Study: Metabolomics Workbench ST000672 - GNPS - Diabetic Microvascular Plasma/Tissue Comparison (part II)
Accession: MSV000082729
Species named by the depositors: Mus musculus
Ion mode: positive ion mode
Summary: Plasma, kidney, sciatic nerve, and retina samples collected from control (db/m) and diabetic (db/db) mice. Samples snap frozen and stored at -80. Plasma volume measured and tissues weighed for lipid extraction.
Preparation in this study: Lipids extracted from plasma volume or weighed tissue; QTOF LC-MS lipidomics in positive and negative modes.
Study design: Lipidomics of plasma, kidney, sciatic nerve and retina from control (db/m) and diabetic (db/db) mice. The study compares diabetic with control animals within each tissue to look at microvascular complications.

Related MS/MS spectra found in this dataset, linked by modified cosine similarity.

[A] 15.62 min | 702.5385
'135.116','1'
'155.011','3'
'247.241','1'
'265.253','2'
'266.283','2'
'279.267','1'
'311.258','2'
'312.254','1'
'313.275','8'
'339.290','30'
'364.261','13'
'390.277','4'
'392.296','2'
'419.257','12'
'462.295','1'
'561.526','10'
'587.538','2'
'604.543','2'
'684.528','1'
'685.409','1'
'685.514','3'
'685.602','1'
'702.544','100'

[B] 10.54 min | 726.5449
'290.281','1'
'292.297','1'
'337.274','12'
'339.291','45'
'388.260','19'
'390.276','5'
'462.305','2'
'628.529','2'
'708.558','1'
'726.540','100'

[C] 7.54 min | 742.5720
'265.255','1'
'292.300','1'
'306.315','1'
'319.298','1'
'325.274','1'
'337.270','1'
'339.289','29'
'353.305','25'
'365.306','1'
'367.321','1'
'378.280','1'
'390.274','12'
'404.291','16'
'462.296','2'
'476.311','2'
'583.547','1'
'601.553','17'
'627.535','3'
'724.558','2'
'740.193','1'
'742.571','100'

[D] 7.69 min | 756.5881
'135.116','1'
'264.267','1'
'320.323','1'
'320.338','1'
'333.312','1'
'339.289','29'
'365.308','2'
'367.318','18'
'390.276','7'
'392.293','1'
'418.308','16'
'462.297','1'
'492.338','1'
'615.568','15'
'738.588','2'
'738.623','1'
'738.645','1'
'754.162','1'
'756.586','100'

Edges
C to D: +14.016, +CH2
A to D: +54.050, +C4H6
B to D: +30.043, +C2H6

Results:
D: Peaks explained: 418.308 C22H45NO4P+, 367.318 C23H43O3+, 339.289 C21H39O3+. Likely formula C43H82NO7P ([M+H]+, ion C43H83NO7P+). Likely class: Glycerophospholipids.
C: Fragment formulas: 601.553 C40H73O3+, 404.291 C21H43NO4P+, 353.305 C22H41O3+, 339.289 C21H39O3+. Likely formula C42H80NO7P ([M+H]+, ion C42H81NO7P+).
A: Fragments: 364.261 C18H39NO4P+, 339.290 C21H39O3+. [M+H]+ of C39H76NO7P. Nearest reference: PE O-34:2; the fit is partial.
B: Composition C41H77NO7P+; not identified further.
